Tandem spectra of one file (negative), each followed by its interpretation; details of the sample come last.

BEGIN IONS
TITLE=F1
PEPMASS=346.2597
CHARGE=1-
306.2093 12
107.0791 10
66.9500 11
59.0139 100 C2H3O2-
END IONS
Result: Composition C18H36NO5-; not identified further. Estimated probability 0.90. Observed at 1190 s. Energy setting: 30.

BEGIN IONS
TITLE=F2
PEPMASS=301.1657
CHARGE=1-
301.1670 47 precursor
210.2644 23
121.0298 69 C7H5O2-
87.0086 25 C3H3O3-
59.0137 100 C2H3O2-
END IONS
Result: Composition C15H25O6-; not identified further. Estimated probability 0.92. Observed at 1190 s. Energy setting: 30.

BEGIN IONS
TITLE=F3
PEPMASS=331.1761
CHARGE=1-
331.1771 16 precursor
271.1203 13
164.1634 11
87.0089 15 C3H3O3-
59.0138 100 C2H3O2-
END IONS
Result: Composition C16H27O7-; not identified further. Estimated probability 0.98. Observed at 1190 s. Energy setting: 30.

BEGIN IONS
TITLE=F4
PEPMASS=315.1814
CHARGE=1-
204.7995 28
152.9801 24
97.0658 34 C6H9O-
91.0213 29
87.0091 46 C3H3O3-
84.0312 31
59.0139 100 C2H3O2-
END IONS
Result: Composition C16H27O6-; not identified further. Estimated probability 0.99. Observed at 1190 s. Energy setting: 30.

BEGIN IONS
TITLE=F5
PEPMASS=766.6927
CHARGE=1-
709.6467 16
706.6710 100 C45H88NO4- loss of C2H4O2
676.6617 13 C44H86NO3- loss of C3H6O3
234.2512 13
153.0238 14
END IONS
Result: Composition C47H92NO6-; not identified further. Class: Sphingolipids. Estimated probability 0.97. Observed at 1190 s. Energy setting: 30.

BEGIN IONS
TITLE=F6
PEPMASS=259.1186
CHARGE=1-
259.1193 100 precursor
241.1084 3 C12H17O5- loss of H2O
215.0933 4 C10H15O5- loss of C2H4O
201.0775 3 C9H13O5- loss of C3H6O
200.8600 3
199.0966 5 C10H15O4- loss of C2H4O2
185.0813 3
174.0499 3
161.0458 3
155.0718 4 C8H11O3-
153.0919 5 C9H13O2-
145.0509 4 C6H9O4-
143.0713 15 C7H11O3-
139.0766 3 C8H11O2-
137.0974 3
127.0765 5 C7H11O2-
127.0397 6 C6H7O3-
125.0610 4 C7H9O2-
121.0294 22 C7H5O2-
115.0403 2
113.0606 11 C6H9O2-
111.0815 13 C7H11O-
111.0452 3 C6H7O2-
101.0247 4 C4H5O3-
99.0451 19 C5H7O2-
97.0658 11 C6H9O-
95.0499 6 C6H7O-
87.0452 5 C4H7O2-
87.0086 79 C3H3O3-
85.0296 3
83.0501 3 C5H7O-
73.0294 14 C3H5O2-
71.0504 3
59.0138 47 C2H3O2-
57.0346 12 C3H5O-
END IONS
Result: Composition C12H19O6-; not identified further. Estimated probability 0.99. Observed at 1191 s. Energy setting: 30.

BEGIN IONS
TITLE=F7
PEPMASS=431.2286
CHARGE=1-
220.0592 28
155.8362 27
87.0091 33 C3H3O3-
86.0492 32
59.0138 100 C2H3O2-
57.0347 31 C3H5O-
END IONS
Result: Composition C21H35O9-; not identified further. Estimated probability 1.00. Observed at 1191 s. Energy setting: 30.

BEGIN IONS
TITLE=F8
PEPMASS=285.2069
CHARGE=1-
285.2076 48 precursor
239.9081 24
203.0316 26
200.9531 23
121.0294 100 C7H5O2-
87.0092 25 C3H3O3-
59.0140 97 C2H3O2-
END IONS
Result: Composition C16H29O4-; not identified further. Estimated probability 1.00. Observed at 1192 s. Energy setting: 30.

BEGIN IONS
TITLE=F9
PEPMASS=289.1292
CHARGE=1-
289.1285 5 precursor
229.9843 4
228.9754 13
211.0990 4
208.8878 4
204.9744 10
146.9755 3
113.0612 4 C6H9O2-
60.0173 11
59.0138 100 C2H3O2-
END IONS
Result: Composition C13H21O7-; not identified further. Another ion of the same compound would help confirm this. Estimated probability 0.95. Observed at 1193 s. Energy setting: 30.

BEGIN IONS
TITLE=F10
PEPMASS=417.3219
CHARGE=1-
127.1153 7
87.0088 7 C3H3O3-
59.9156 7
59.0138 100 C2H3O2-
END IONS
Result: Composition C23H45O6-; not identified further. Estimated probability 0.91. Observed at 1193 s. Energy setting: 30.

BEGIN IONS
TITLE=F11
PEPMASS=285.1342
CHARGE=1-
203.0323 33
187.2408 22
186.2048 23
121.0296 91 C7H5O2-
59.0137 100 C2H3O2-
END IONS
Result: Composition C14H21O6-; not identified further. Estimated probability 0.92. Observed at 1193 s. Energy setting: 30.

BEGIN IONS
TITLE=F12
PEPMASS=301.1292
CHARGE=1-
121.0294 100 C7H5O2-
59.0139 84 C2H3O2-
57.0348 33 C3H5O-
END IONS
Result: Composition C14H21O7-; not identified further. Estimated probability 0.96. Observed at 1193 s. Energy setting: 30.

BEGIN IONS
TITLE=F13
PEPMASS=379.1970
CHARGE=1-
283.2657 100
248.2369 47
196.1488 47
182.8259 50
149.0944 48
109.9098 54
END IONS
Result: Not annotated. Observed at 1195 s. Energy setting: 30.

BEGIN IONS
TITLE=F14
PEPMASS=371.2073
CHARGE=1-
132.8706 31
87.0088 31 C3H3O3-
82.0385 29
69.0757 26
59.0138 100 C2H3O2-
END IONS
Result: Composition C19H31O7-; not identified further. Estimated probability 0.91. Observed at 1195 s. Energy setting: 30.

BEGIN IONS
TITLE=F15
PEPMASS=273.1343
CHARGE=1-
273.1356 100 precursor
213.0768 55 C10H13O5- loss of C3H8O
129.0002 26
123.8832 25
87.0086 26 C3H3O3-
59.0139 87 C2H3O2-
57.0345 27 C3H5O-
END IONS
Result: Composition C13H21O6-; not identified further. Estimated probability 1.00. Observed at 1196 s. Energy setting: 30.

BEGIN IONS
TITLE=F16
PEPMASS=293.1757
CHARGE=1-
293.1768 57 precursor
249.1839 42
247.3105 21
193.1601 100 C13H21O-
61.9881 24
END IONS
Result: Composition C17H25O4-; not identified further. Estimated probability 0.93. Observed at 1196 s. Energy setting: 30.

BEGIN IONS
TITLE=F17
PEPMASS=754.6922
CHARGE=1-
695.6707 13
694.6733 100 C44H88NO4- loss of C2H4O2
629.5206 6
619.5453 7
493.7798 6
201.9022 6
END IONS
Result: Ion C46H92NO6-, likely [M+CH3COO]- of C44H89NO4; structure open. Class: Sphingolipids. Estimated probability 0.91. Observed at 1196 s. Energy setting: 30.

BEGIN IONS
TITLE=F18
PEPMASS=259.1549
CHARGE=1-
259.1555 70 precursor
168.9918 26
121.0295 35 C7H5O2-
87.0089 100 C3H3O3-
73.0296 25 C3H5O2-
59.0138 81 C2H3O2-
END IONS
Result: Composition C13H23O5-; not identified further. Estimated probability 0.98. Observed at 1196 s. Energy setting: 30.

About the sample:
Species: Caenorhabditis elegans
Instrument: Thermo Orbitrap ID-X Tribrid
Preparation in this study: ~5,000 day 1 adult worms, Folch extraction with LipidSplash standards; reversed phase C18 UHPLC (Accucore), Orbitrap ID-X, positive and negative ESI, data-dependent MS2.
Material: whole worms (day 1 adults)
Method: negative mode lipidomics, C18
Genotype: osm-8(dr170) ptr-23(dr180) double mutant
Time: day 1 adult
Medium: NGM plates with OP50, 51 mM NaCl
Data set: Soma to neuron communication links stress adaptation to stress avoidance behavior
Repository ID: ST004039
